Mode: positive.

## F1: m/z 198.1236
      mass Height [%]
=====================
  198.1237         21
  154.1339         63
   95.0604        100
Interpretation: Composition C9H16N3O2+; not identified further. Confidence 0.98. RT 22 s.
Structure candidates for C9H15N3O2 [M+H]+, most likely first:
  Hercynine, C[N+](C)(C)C(Cc1cnc[nH]1)C(=O)[O-]: 0.33
  something else: 0.67
Peak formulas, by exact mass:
  95.0604: C5H7N2+
  154.1339: C8H16N3+
  198.1237: C9H16N3O2+ precursor

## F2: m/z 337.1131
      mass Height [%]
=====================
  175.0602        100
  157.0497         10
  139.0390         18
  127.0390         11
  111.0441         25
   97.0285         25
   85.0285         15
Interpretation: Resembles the [M+H]+ spectrum of 4-hydroxy-5-[[(2R,3R,4S,5S,6R)-3,4,5-trihydroxy-6-(hydroxymethyl)oxan-2-yl]oxymethyl]oxolan-2-one (O=C1CC(O)C(COC2OC(CO)C(O)C(O)C2O)O1, m/z 295.1024); the precursor differs by +C2H2O. So [M+H]+ of C13H20O10. The formula is firmer than the structure. RT 24 s.
Peak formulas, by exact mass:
  85.0285: C4H5O2+
  97.0285: C5H5O2+
  111.0441: C6H7O2+
  127.0390: C6H7O3+
  139.0390: C7H7O3+
  157.0497: C7H9O4+
  175.0602: C7H11O5+

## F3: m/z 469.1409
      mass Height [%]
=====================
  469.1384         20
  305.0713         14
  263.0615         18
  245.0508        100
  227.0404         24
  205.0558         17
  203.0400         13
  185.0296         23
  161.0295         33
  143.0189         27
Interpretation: Not annotated. RT 25 s.

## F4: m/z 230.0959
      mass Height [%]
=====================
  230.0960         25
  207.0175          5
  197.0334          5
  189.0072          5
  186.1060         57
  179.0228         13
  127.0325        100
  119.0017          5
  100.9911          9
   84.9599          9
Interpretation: Composition C9H16N3O2S+; not identified further. Class: Carboxylic acids and derivatives. Confidence 1.00. RT 27 s.
Peak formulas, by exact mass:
  127.0325: C5H7N2S+
  186.1060: C8H16N3S+
  230.0960: C9H16N3O2S+ precursor

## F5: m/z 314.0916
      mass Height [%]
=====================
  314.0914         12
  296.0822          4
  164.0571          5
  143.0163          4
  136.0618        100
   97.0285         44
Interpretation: [M+H]+ of 5'-Deoxy-5'-(methylsulfinyl)adenosine (C11H15N5O4S); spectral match. CS(=O)CC1OC(n2cnc3c(N)ncnc32)C(O)C1O. Belongs to 5'-deoxyribonucleosides. RT 27 s.
Peak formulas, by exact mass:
  97.0285: C5H5O2+
  136.0618: C5H6N5+ protonated adenine
  143.0163: C6H7O2S+
  164.0571: C6H6N5O+
  314.0914: C11H16N5O4S+ precursor

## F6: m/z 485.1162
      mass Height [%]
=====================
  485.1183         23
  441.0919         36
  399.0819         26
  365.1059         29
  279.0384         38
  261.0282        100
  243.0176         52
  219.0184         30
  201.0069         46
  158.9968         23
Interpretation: Unassigned. RT 28 s.

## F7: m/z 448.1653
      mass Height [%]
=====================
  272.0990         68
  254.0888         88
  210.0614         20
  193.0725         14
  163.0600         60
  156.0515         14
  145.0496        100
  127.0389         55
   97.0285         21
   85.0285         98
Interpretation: Composition C15H30NO14+; not identified further. Confidence 1.00. RT 28 s.
Peak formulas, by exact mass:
  85.0285: C4H5O2+
  97.0285: C5H5O2+
  127.0389: C6H7O3+
  145.0496: C6H9O4+
  163.0600: C6H11O5+
  193.0725: C10H11NO3+•
  210.0614: C6H12NO7+
  272.0990: C8H18NO9+

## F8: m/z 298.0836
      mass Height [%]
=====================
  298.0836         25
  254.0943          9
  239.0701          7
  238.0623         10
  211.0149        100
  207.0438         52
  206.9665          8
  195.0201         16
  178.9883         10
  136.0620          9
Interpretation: Composition C10H17N3NaO4S+; not identified further. Another ion of the same compound would help confirm this. Confidence 0.95. RT 28 s.
Peak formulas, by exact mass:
  178.9883: C5H4N2NaO2S+
  195.0201: C6H8N2NaO2S+
  207.0438: C6H11N2O4S+
  211.0149: C6H8N2NaO3S+
  238.0623: C8H13N3NaO2S+
  254.0943: C9H17N3NaO2S+
  298.0836: C10H17N3NaO4S+ precursor

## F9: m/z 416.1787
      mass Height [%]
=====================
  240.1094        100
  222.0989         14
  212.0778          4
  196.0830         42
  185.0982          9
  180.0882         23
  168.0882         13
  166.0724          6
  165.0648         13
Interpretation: Likely formula C16H25N5O8 ([M+H]+, ion C16H26N5O8+). Confidence 0.95. RT 29 s.
Peak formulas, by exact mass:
  165.0648: C6H7N5O+•
  166.0724: C6H8N5O+
  168.0882: C6H10N5O+
  180.0882: C7H10N5O+
  196.0830: C7H10N5O2+
  222.0989: C9H12N5O2+
  240.1094: C9H14N5O3+

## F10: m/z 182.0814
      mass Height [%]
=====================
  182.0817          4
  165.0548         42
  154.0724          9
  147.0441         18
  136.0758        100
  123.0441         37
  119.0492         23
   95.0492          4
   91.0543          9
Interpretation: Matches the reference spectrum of Tyrosine. Formula C9H11NO3, ion [M+H]+, structure NC(Cc1ccc(O)cc1)C(=O)O. Belongs to Organic acids and derivatives > Carboxylic acids and derivatives. RT 30 s.
Peak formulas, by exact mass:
  91.0543: C7H7+
  95.0492: C6H7O+
  119.0492: C8H7O+
  123.0441: C7H7O2+
  136.0758: C8H10NO+
  147.0441: C9H7O2+
  165.0548: C9H9O3+
  182.0817: C9H12NO3+ precursor

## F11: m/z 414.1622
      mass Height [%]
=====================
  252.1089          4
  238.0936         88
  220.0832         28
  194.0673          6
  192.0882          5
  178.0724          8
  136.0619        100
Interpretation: Likely formula C16H23N5O8 ([M+H]+, ion C16H24N5O8+). Confidence 0.91. RT 32 s.
Peak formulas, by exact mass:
  136.0619: C5H6N5+
  178.0724: C7H8N5O+
  192.0882: C8H10N5O+
  194.0673: C7H8N5O2+
  220.0832: C9H10N5O2+
  238.0936: C9H12N5O3+

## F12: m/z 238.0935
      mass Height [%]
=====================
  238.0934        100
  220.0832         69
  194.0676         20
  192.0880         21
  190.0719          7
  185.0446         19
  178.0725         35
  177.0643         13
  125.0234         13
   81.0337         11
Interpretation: [M+H]+ of C9H11N5O3. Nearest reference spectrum Biopterin, CC(O)C(O)c1cnc2[nH]c(N)nc(=O)c2n1; the fit is partial, so an isomer is as likely. Compound class: Organoheterocyclic compounds / Pteridines and derivatives. Possibly an in-source product of F11. RT 32 s.
Peak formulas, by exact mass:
  177.0643: C7H7N5O+•
  178.0725: C7H8N5O+
  192.0880: C8H10N5O+
  194.0676: C7H8N5O2+
  220.0832: C9H10N5O2+
  238.0934: C9H12N5O3+ precursor

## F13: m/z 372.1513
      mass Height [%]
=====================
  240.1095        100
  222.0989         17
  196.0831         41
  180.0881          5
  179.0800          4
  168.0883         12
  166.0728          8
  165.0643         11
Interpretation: Likely formula C14H21N5O7 ([M+H]+, ion C14H22N5O7+). Confidence 0.97. RT 35 s.
Peak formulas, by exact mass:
  166.0728: C6H8N5O+
  168.0883: C6H10N5O+
  180.0881: C7H10N5O+
  196.0831: C7H10N5O2+
  222.0989: C9H12N5O2+
  240.1095: C9H14N5O3+

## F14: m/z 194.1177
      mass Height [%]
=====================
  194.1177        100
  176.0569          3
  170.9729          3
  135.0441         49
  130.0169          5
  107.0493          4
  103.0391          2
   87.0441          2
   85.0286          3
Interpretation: Composition C11H16NO2+; not identified further. Confidence 0.99. RT 35 s.
Peak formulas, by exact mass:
  85.0286: C4H5O2+
  107.0493: C7H7O+
  135.0441: C8H7O2+
  194.1177: C11H16NO2+ precursor

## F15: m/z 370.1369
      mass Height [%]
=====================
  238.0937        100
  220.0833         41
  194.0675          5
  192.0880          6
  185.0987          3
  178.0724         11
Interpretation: Likely formula C14H19N5O7 ([M+H]+, ion C14H20N5O7+). Confidence 1.00. RT 36 s.
Peak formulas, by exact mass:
  178.0724: C7H8N5O+
  192.0880: C8H10N5O+
  194.0675: C7H8N5O2+
  220.0833: C9H10N5O2+
  238.0937: C9H12N5O3+

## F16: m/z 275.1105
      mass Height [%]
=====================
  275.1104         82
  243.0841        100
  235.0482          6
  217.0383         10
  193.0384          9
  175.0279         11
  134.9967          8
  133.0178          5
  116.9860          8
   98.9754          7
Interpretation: No confident match or formula. RT 50 s.

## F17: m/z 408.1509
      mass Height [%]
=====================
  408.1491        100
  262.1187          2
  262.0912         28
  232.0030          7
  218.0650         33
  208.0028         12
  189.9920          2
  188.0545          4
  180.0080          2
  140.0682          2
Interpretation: Unassigned. RT 51 s.

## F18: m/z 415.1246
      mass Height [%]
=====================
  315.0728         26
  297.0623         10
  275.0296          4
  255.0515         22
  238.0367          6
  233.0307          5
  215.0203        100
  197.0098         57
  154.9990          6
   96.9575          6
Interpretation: Unassigned. RT 54 s.

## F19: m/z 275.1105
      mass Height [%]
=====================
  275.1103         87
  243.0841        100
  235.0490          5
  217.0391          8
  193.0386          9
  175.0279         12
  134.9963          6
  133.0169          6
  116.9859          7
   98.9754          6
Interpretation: Unassigned. RT 56 s.

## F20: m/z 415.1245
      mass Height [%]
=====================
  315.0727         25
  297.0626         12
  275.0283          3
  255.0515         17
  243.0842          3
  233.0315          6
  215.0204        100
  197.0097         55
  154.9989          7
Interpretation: No confident match or formula. RT 59 s.

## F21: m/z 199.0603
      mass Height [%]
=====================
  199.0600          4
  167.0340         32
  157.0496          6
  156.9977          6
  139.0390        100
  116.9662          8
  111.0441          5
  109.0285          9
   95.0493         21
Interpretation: Likely formula C9H10O5 ([M+H]+, ion C9H11O5+). Confidence 0.87. RT 60 s.
Peak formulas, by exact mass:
  95.0493: C6H7O+
  109.0285: C6H5O2+
  111.0441: C6H7O2+
  139.0390: C7H7O3+
  157.0496: C7H9O4+
  167.0340: C8H7O4+
  199.0600: C9H11O5+ precursor

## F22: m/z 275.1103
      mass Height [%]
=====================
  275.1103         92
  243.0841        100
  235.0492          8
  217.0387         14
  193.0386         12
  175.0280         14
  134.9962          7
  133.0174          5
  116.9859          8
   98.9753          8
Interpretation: No confident match or formula. RT 61 s.

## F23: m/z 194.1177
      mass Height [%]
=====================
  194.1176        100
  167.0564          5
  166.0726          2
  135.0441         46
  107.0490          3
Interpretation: Composition C11H16NO2+; not identified further. Confidence 0.99. RT 77 s.
Peak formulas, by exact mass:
  107.0490: C7H7O+
  135.0441: C8H7O2+
  194.1176: C11H16NO2+ precursor

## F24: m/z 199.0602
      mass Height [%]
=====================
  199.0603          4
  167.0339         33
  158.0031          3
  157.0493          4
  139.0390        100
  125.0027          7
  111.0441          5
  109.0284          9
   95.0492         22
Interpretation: Likely formula C9H10O5 ([M+H]+, ion C9H11O5+). Confidence 0.87. RT 95 s.
Peak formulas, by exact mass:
  95.0492: C6H7O+
  109.0284: C6H5O2+
  111.0441: C6H7O2+
  139.0390: C7H7O3+
  157.0493: C7H9O4+
  167.0339: C8H7O4+
  199.0603: C9H11O5+ precursor

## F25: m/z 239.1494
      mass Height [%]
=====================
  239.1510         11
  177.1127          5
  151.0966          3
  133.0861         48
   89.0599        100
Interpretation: Composition C10H23O6+; not identified further. Class: Organooxygen compounds. May be an in-source fragment. Confidence 1.00. RT 133 s.
Peak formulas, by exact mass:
  89.0599: C4H9O2+
  133.0861: C6H13O3+
  177.1127: C8H17O4+
  239.1510: C10H23O6+ precursor

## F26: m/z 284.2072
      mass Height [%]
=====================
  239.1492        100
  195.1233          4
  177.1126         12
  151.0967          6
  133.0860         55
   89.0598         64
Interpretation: Likely formula C12H26O6 ([M+NH4]+, ion C12H30NO6+). Class: Organooxygen compounds. Confidence 0.92. RT 139 s.
Structure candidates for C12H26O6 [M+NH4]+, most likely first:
  3,6,9,12,15-Pentaoxaheptadecan-1-ol, CCOCCOCCOCCOCCOCCO: 0.33
  something else: 0.67
Peak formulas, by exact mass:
  89.0598: C4H9O2+
  133.0860: C6H13O3+
  151.0967: C6H15O4+
  195.1233: C8H19O5+
  239.1492: C10H23O6+

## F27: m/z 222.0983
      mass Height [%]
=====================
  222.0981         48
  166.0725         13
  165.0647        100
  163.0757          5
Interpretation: Likely formula C9H11N5O2 ([M+H]+, ion C9H12N5O2+). Confidence 0.94. RT 156 s.
Structure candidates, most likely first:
  Isosepiapterin, CCC(=O)C1=Nc2c([nH]c(N)nc2=O)NC1 as [M+H]+: 0.30
  Dihydrobiopterin, CC(O)C(O)C1=Nc2c([nH]c(N)nc2=O)NC1 as [M+H-H2O]+: 0.07
  something else: 0.63
Peak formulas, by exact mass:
  165.0647: C6H7N5O+•
  166.0725: C6H8N5O+
  222.0981: C9H12N5O2+ precursor

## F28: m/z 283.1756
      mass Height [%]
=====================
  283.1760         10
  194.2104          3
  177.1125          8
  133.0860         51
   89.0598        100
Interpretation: Hexaethylene glycol, OCCOCCOCCOCCOCCOCCO or a close isomer (C12H26O7, [M+H]+). Class: Organooxygen compounds. Confidence 0.94. RT 165 s.
Structure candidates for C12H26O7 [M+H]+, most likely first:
  Hexaethylene glycol, OCCOCCOCCOCCOCCOCCO: 0.47
  something else: 0.53
Peak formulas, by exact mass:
  89.0598: C4H9O2+
  133.0860: C6H13O3+
  177.1125: C8H17O4+
  283.1760: C12H27O7+ precursor

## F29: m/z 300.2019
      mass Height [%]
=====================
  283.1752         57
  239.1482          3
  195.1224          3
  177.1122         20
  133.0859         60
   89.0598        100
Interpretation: Hexaethylene glycol, OCCOCCOCCOCCOCCOCCO or a close isomer (C12H26O7, [M+NH4]+). Class: Organooxygen compounds. Confidence 0.95. RT 168 s.
Structure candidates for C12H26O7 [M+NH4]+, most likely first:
  Hexaethylene glycol, OCCOCCOCCOCCOCCOCCO: 0.47
  something else: 0.53
Peak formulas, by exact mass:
  89.0598: C4H9O2+
  133.0859: C6H13O3+
  283.1752: C12H27O7+

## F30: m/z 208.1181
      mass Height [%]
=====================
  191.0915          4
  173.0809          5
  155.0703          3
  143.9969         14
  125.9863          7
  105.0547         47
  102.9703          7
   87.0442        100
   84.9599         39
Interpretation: Likely formula C8H14O5 ([M+NH4]+, ion C8H18NO5+). Confidence 0.97. RT 172 s.
Structure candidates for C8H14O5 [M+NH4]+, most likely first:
  CC(O)CC(=O)OC(C)CC(=O)O: 0.18
  4-hydroxybutanoyl 3-hydroxybutanoate, CC(O)CC(=O)OC(=O)CCCO: 0.03
  something else: 0.79
Peak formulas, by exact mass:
  87.0442: C4H7O2+
  105.0547: C4H9O3+
  173.0809: C8H13O4+
  191.0915: C8H15O5+

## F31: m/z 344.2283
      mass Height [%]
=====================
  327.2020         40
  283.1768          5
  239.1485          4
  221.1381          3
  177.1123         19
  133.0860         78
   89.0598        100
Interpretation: heptaethylene glycol, OCCOCCOCCOCCOCCOCCOCCO or a close isomer (C14H30O8, [M+NH4]+). Class: Organooxygen compounds. Confidence 0.98. RT 182 s.
Structure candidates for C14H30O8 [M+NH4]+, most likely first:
  heptaethylene glycol, OCCOCCOCCOCCOCCOCCOCCO: 0.48
  something else: 0.52
Peak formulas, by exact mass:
  89.0598: C4H9O2+
  133.0860: C6H13O3+
  177.1123: C8H17O4+
  327.2020: C14H31O8+

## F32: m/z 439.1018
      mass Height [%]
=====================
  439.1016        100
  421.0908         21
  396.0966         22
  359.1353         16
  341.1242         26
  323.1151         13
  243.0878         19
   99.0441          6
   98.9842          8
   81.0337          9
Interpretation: Composition C17H20N4O8P+; not identified further. Confidence 1.00. RT 186 s.
Peak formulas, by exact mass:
  81.0337: C5H5O+
  98.9842: H4O4P+
  99.0441: C5H7O2+
  243.0878: C12H11N4O2+
  323.1151: C15H20N2O4P+
  341.1242: C17H17N4O4+
  359.1353: C17H19N4O5+
  396.0966: C16H19N3O7P+
  421.0908: C17H18N4O7P+
  439.1016: C17H20N4O8P+ precursor

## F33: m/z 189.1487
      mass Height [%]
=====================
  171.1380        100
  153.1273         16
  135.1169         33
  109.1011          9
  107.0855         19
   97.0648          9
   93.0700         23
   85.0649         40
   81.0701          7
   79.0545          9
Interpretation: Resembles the [M+H]+ spectrum of gamma-Decalactone (CCCCCCC1CCC(=O)O1, m/z 171.1380); the precursor differs by +H2O. That gives C10H21O3+. Treat the relationship as a lead only. RT 193 s.
Peak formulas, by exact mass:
  79.0545: C6H7+
  81.0701: C6H9+
  85.0649: C5H9O+
  93.0700: C7H9+
  97.0648: C6H9O+
  107.0855: C8H11+
  109.1011: C8H13+
  135.1169: C10H15+
  153.1273: C10H17O+
  171.1380: C10H19O2+

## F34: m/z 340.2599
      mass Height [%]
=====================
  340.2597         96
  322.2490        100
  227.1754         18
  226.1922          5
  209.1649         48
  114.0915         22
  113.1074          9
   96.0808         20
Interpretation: Composition C18H34N3O3+; not identified further. Class: Lactams. Confidence 0.99. RT 198 s.
Peak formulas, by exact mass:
  96.0808: C6H10N+
  113.1074: C6H13N2+
  114.0915: C6H12NO+
  209.1649: C12H21N2O+
  226.1922: C12H24N3O+
  227.1754: C12H23N2O2+
  322.2490: C18H32N3O2+
  340.2597: C18H34N3O3+ precursor

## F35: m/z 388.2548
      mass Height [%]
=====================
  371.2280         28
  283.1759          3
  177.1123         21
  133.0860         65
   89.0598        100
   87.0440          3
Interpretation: Octaethylene glycol, OCCOCCOCCOCCOCCOCCOCCOCCO or a close isomer (C16H34O9, [M+NH4]+). Confidence 0.94. RT 199 s.
Structure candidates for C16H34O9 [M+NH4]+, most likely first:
  Octaethylene glycol, OCCOCCOCCOCCOCCOCCOCCOCCO: 0.46
  something else: 0.54
Peak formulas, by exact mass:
  89.0598: C4H9O2+
  133.0860: C6H13O3+
  177.1123: C8H17O4+
  371.2280: C16H35O9+

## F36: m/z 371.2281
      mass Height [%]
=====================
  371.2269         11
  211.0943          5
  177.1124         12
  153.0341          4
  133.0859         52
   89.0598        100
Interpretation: Octaethylene glycol, OCCOCCOCCOCCOCCOCCOCCOCCO or a close isomer (C16H34O9, [M+H]+). Confidence 0.93. RT 200 s.
Structure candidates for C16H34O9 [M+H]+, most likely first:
  Octaethylene glycol, OCCOCCOCCOCCOCCOCCOCCOCCO: 0.46
  something else: 0.54
Peak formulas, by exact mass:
  89.0598: C4H9O2+
  133.0859: C6H13O3+
  177.1124: C8H17O4+
  371.2269: C16H35O9+ precursor

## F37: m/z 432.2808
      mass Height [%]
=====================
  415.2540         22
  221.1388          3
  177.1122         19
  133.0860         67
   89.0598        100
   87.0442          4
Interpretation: Nonaethylene glycol, OCCOCCOCCOCCOCCOCCOCCOCCOCCO or a close isomer (C18H38O10, [M+NH4]+). Confidence 0.94. RT 212 s.
Structure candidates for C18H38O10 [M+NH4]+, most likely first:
  Nonaethylene glycol, OCCOCCOCCOCCOCCOCCOCCOCCOCCO: 0.44
  something else: 0.56
Peak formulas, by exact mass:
  87.0442: C4H7O2+
  89.0598: C4H9O2+
  133.0860: C6H13O3+
  177.1122: C8H17O4+
  415.2540: C18H39O10+

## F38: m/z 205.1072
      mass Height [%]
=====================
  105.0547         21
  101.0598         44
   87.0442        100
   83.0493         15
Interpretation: Likely formula C9H16O5 ([M+H]+, ion C9H17O5+). Confidence 0.98. RT 215 s.
Structure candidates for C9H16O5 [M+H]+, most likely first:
  3-(3-hydroxybutanoyloxy)pentanoic acid, CCC(CC(=O)O)OC(=O)CC(C)O: 0.10
  something else: 0.90
Peak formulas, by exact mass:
  83.0493: C5H7O+
  87.0442: C4H7O2+
  101.0598: C5H9O2+
  105.0547: C4H9O3+

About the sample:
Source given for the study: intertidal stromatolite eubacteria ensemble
Mass spectrometer: Q Exactive
Study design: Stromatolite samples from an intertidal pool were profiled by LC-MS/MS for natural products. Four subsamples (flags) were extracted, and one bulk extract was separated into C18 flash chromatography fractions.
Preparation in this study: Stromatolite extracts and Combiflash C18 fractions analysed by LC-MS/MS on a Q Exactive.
Setting: intertidal pool
Flag: 7
Material: stromatolite
Dataset: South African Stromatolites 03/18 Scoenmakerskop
